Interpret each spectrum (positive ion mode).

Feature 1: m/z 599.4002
**S, > 30 %** 210.149 [C12H20NO2+] 228.159 [C12H22NO3+] 337.210 355.221 [C18H31N2O5+]
**M, 5–30 %** 338.215 211.152 336.228 [C18H30N3O3+] 245.186 [C12H25N2O3+] 454.327 [C24H44N3O5+] 356.225 229.162 436.316 [C24H42N3O4+] 455.330 [C21H47N2O8+] 209.165 [C12H21N2O+] 581.389 [C30H53N4O7+] 582.393 227.175 [C12H23N2O2+] 354.238 [C18H32N3O4+] 437.320 [C21H45N2O7+] 453.343 471.353 [C24H47N4O5+]
**W, ≤ 5 %** 564.382 246.189 309.253 [C18H33N2O2+] 563.379 [C30H51N4O6+] 599.409 472.355 100.112 182.153 128.070
ID: Likely formula C30H54N4O8 ([M+H]+, ion C30H55N4O8+). Eluted at 4.6 min.
Structure candidates for C30H54N4O8 [M+H]+, most likely first: O=C(O)CCCCC(=O)NCCCCCCNC(=O)CCCCC(=O)NCCCCCCNC(=O)CCCCC(=O)O (in silico), p=0.10 | other, p=0.90

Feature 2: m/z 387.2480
**S, > 30 %** 210.148 [C12H20NO2+]
**M, 5–30 %** 228.159 [C12H22NO3+] 242.175 [C13H24NO3+] 211.152 337.212 [C18H29N2O4+] 369.238 [C19H33N2O5+] 227.175 [C12H23N2O2+] 338.215 100.112 [C6H14N+] 259.201 [C13H27N2O3+] 229.162 243.178
**W, ≤ 5 %** 245.185 [C12H25N2O3+] 355.222 [C18H31N2O5+] 370.241 182.154 128.070 209.164
ID: Likely formula C19H34N2O6 ([M+H]+, ion C19H35N2O6+). Eluted at 4.7 min.

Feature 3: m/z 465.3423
**S, > 30 %** 465.342 [C25H45N4O4+ precursor]
**M, 5–30 %** 112.112 [C7H14N+] 210.148 [C12H20NO2+] 447.332 [C25H43N4O3+] 338.279 [C19H36N3O2+] 238.191 [C13H24N3O+] 209.164 [C12H21N2O+] 337.210
**W, ≤ 5 %** 336.227 [C18H30N3O3+] 448.335 228.159 [C12H22NO3+] 239.175 [C13H23N2O2+] 227.175 [C12H23N2O2+] 348.226 [C19H30N3O3+] 339.283 100.112 [C6H14N+] 221.164 [C13H21N2O+] 211.152 354.238 [C18H32N3O4+] 194.117 [C11H16NO2+] 255.169 [C13H23N2O3+] 113.115 222.149 [C13H20NO2+] 239.194 89.059 338.216 326.279 103.038 133.086 226.190 368.254 241.190 351.224 224.163
ID: Composition C25H45N4O4+; not identified further. Eluted at 4.9 min.

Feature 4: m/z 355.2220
**S, > 30 %** 210.149 [C12H20NO2+]
**M, 5–30 %** 337.212 [C18H29N2O4+] 228.159 [C12H22NO3+] 128.070 [C6H10NO2+] 211.152 227.175 [C12H23N2O2+] 182.154 [C11H20NO+]
**W, ≤ 5 %** 140.070 [C7H10NO2+] 309.217 100.112 338.215 355.223 [C18H31N2O5+ precursor]
ID: Likely formula C18H30N2O5 ([M+H]+, ion C18H31N2O5+). Eluted at 5.2 min.

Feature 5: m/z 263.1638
**S, > 30 %** 263.164 [C16H23O3+ precursor] 245.153 [C16H21O2+] 217.158 [C15H21O+]
**M, 5–30 %** 203.143 [C14H19O+] 147.080 [C10H11O+]
**W, ≤ 5 %** 161.132 [C12H17+] 221.153 [C14H21O2+]
ID: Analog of Terrecyclic Acid (C=C1C(=O)CC2C3CCC(C(=O)O)C12CC3(C)C); mass difference +14.0157, +CH2. Formula C16H22O3, [M+H]+. The link is tentative. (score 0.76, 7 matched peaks). Eluted at 5.2 min.

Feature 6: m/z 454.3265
**S, > 30 %** 454.327 [C24H44N3O5+ precursor] 436.316 [C24H42N3O4+] 210.149 [C12H20NO2+]
**M, 5–30 %** 336.227 [C18H30N3O3+] 228.159 [C12H22NO3+] 327.263 [C18H35N2O3+] 437.319 209.164 [C12H21N2O+] 337.208
**W, ≤ 5 %** 211.152 100.112 [C6H14N+] 227.175 [C12H23N2O2+] 328.266 338.214 229.162 309.252 354.239 226.191 182.154 245.185 128.070
ID: Likely formula C24H43N3O5 ([M+H]+, ion C24H44N3O5+). Eluted at 5.3 min.

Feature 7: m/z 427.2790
**S, > 30 %** 114.091 [C6H12NO+] 268.190 [C15H26NO3+]
**M, 5–30 %** 172.133 [C9H18NO2+] 154.122 [C9H16NO+] 267.206 [C15H27N2O2+]
**W, ≤ 5 %** 250.179 [C15H24NO2+] 161.080 [C7H13O4+] 296.186 129.054 143.070 285.215 377.241 409.269 256.153
ID: Likely formula C22H38N2O6 ([M+H]+, ion C22H39N2O6+). Class: Carboxylic acids and derivatives. Eluted at 5.4 min.

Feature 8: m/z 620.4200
**S, > 30 %** 89.059 [C4H9O2+] 133.086 [C6H13O3+]
**M, 5–30 %** 147.101 [C7H15O3+] 103.075 [C5H11O2+] 177.112 [C8H17O4+] 87.044 [C4H7O2+] 59.049 [C3H7O+] 107.070 [C4H11O3+] 101.059 [C5H9O2+] 191.127 [C9H19O4+]
**W, ≤ 5 %** 131.070 [C6H11O3+] 129.090 [C7H13O2+] 103.039 [C4H7O3+] 73.028 117.091 175.096 85.065
ID: Likely formula C28H58O13 ([M+NH4]+, ion C28H62NO13+). Class: Organooxygen compounds. Eluted at 5.4 min.

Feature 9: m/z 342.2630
**S, > 30 %** 342.263 [C19H36NO4+ precursor] 154.122 [C9H16NO+]
**M, 5–30 %** 172.133 [C9H18NO2+] 123.117 [C9H15+] 140.143 [C9H18N+] 58.065 [C3H8N+]
**W, ≤ 5 %** 306.206 324.216 189.112 170.117
ID: Composition C19H36NO4+; not identified further. Eluted at 5.5 min.

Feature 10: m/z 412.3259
**S, > 30 %** 117.091 [C6H13O2+] 59.049 [C3H7O+] 175.132 [C9H19O3+]
**M, 5–30 %** 233.180 367.282 115.075 [C6H11O2+]
**W, ≤ 5 %** 135.101 [C6H15O3+] 251.190 57.033 [C3H5O+] 99.080 193.146 89.059 101.095 367.235 157.123 131.071
ID: Likely formula C20H42O7 ([M+NH4]+, ion C20H46NO7+). Class: Organooxygen compounds. Eluted at 5.8 min.
Structure candidates for C20H42O7 [M+NH4]+, most likely first: CCOC(C)COC(C)COC(C)COC(C)COC(C)COC(C)CO, p=0.24 | CCOCC(C)OCC(C)OCC(C)OCC(C)OCC(C)OCC(C)O, p=0.20 | other, p=0.56

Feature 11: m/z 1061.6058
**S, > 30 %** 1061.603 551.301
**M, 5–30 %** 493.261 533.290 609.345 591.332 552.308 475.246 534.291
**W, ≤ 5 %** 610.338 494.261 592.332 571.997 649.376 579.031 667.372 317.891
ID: No annotation. Eluted at 6.0 min.

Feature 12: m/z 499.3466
**S, > 30 %** 133.086 [C6H13O3+] 115.075 [C6H11O2+] 75.044 [C3H7O2+] 59.050 [C3H7O+] 173.117 [C9H17O3+] 117.091 [C6H13O2+] 57.034 [C3H5O+] 113.059 [C6H9O2+] 73.028 [C3H5O2+]
**M, 5–30 %** 97.064 [C6H9O+] 99.080 [C6H11O+] 191.127 [C9H19O4+] 91.039 [C3H7O3+] 59.047 103.075 [C5H11O2+] 131.070 [C6H11O3+] 73.064 [C4H9O+] 89.059 [C4H9O2+] 175.132 [C9H19O3+] 57.031 85.064 [C5H9O+] 69.070 [C5H9+] 210.149 184.074
**W, ≤ 5 %** 249.170 147.102 95.049 101.059 87.044 151.075 101.096
ID: Composition C24H51O10+; not identified further. Eluted at 6.0 min.

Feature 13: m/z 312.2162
**S, > 30 %** 294.206 [C17H28NO3+] 149.132 [C11H17+]
**M, 5–30 %** 167.143 [C11H19O+] 266.211 [C16H28NO2+] 184.169 [C11H22NO+] 295.209 312.217 [C17H30NO4+ precursor]
**W, ≤ 5 %** 276.195 [C17H26NO2+] 150.136 250.216 267.215
ID: Composition C17H30NO4+; not identified further. Eluted at 6.0 min.

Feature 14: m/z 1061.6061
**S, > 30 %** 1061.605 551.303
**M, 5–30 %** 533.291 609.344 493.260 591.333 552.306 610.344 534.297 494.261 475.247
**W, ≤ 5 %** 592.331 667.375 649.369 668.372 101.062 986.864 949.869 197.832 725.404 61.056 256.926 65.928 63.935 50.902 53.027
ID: No confident match or formula. Eluted at 6.1 min.

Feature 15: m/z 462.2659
**S, > 30 %** 462.267 [C26H40NO4S+ precursor] 337.252 [C24H33O+]
**M, 5–30 %** 319.241 [C24H31+] 126.022 [C2H8NO3S+] 208.064 [C7H14NO4S+] 241.195 [C18H25+] 227.144 213.163 [C16H21+] 227.179 [C17H23+]
**W, ≤ 5 %** 159.117 [C12H15+] 295.241 209.132 [C16H17+] 199.148 [C15H19+] 287.146 309.255 389.214 260.093 225.163 [C17H21+] 145.101 [C11H13+] 201.163 [C15H21+] 248.095 [C10H18NO4S+] 241.160 [C14H25OS+] 185.132 [C14H17+] 293.226 222.079 [C8H16NO4S+] 211.147 [C16H19+] 215.178 [C16H23+] 255.172 445.273 237.164 274.110
ID: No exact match. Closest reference: Taurodeoxycholic acid, CC(CCC(=O)NCCS(=O)(=O)O)C1CCC2C3CCC4CC(O)CCC4(C)C3CC(O)C12C ([M+H-2H2O]+ 464.2829), shifted by -2.0157 (-H2). That gives C26H40NO4S+. The link is tentative. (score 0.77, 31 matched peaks). Eluted at 6.2 min.

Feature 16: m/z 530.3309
**S, > 30 %** 530.331 [C27H48NO9+ precursor]
**M, 5–30 %** 512.320 [C27H46NO8+]
**W, ≤ 5 %** 513.324 236.148 [C10H22NO5+] 277.179 [C17H25O3+] 295.189 [C17H27O4+] 144.101 [C7H14NO2+]
ID: Formula C27H47NO9 ([M+H]+), rings plus double bonds: 5. No structure assigned. Eluted at 6.3 min.

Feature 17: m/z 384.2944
**S, > 30 %** 89.059 [C4H9O2+] 59.050 [C3H7O+] 115.111 [C7H15O+] 177.112 [C8H17O4+] 133.085 [C6H13O3+] 159.137 [C9H19O2+] 103.075 [C5H11O2+]
**M, 5–30 %** 59.047 253.164 [C11H25O6+] 147.101 [C7H15O3+] 235.153 131.106 [C7H15O2+] 117.090 [C6H13O2+] 129.091 [C7H13O2+] 107.070 [C4H11O3+] 195.123 87.044 [C4H7O2+] 367.268 [C18H39O7+] 87.080 [C5H11O+] 384.291 [C18H42NO7+ precursor] 73.065 [C4H9O+] 131.071 [C6H11O3+]
**W, ≤ 5 %** 149.118 57.071 [C4H9+] 101.096 [C6H13O+] 151.096 [C6H15O4+] 97.101 [C7H13+] 109.101 [C8H13+] 267.180 366.212 259.057 282.149 174.040 296.128 144.021 193.050
ID: Likely formula C18H38O7 ([M+NH4]+, ion C18H42NO7+). Class: Organooxygen compounds. Eluted at 6.8 min.

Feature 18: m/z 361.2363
**S, > 30 %** 361.236 [C22H33O4+ precursor]
**M, 5–30 %** 343.226 [C22H31O3+] 297.221 [C21H29O+] 315.231 [C21H31O2+] 325.215 [C22H29O2+]
**W, ≤ 5 %** 269.189 [C19H25O+] 279.210 [C21H27+] 287.199 [C19H27O2+] 251.179 [C19H23+] 346.067 175.111 [C12H15O+] 207.138 [C13H19O2+] 121.101 [C9H13+] 307.204 [C22H27O+] 81.069 [C6H9+] 133.101 [C10H13+] 159.117 [C12H15+] 189.127 [C13H17O+] 157.101 [C12H13+] 283.169 [C19H23O2+] 245.153 [C16H21O2+] 343.190 301.180 235.132 [C14H19O3+] 267.173 [C19H23O+] 161.133 [C12H17+] 163.112 [C11H15O+] 135.117 [C10H15+] 241.194 [C18H25+] 147.116 [C11H15+] 328.057 167.107 [C10H15O2+] 145.101 [C11H13+] 95.085 [C7H11+] 149.096 [C10H13O+] 109.101 [C8H13+]
ID: Likely formula C22H32O4 ([M+H]+, ion C22H33O4+). Eluted at 6.8 min.
Structure candidates for C22H32O4 [M+H]+, most likely first: CC(C(=O)O)C1CCC2C3CCC4CC5CCC4(C)C3(O5)C(=O)CC12C, p=0.19 | CC(C(=O)O)C1CCC2C3CCC4CC(=O)CCC4(C)C3C(=O)CC12C, p=0.06 | CC(C(=O)O)C1CCC2C3CCC4CC(O)CCC4(C)C3=CC(=O)C12C, p=0.05 | other, p=0.70

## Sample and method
Source given for the study: environmental samples
Acquired on: LTQ Orbitrap Elite
Preparation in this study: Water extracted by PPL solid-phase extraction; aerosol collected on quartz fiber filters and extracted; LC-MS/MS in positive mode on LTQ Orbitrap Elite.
Sample: site: Imperial Beach; material: aerosol; latitude and longitude as deposited: 32.58 N, 117.13 W; method: LC-MS/MS positive mode, LTQ Orbitrap Elite; setting: coastal air
Title: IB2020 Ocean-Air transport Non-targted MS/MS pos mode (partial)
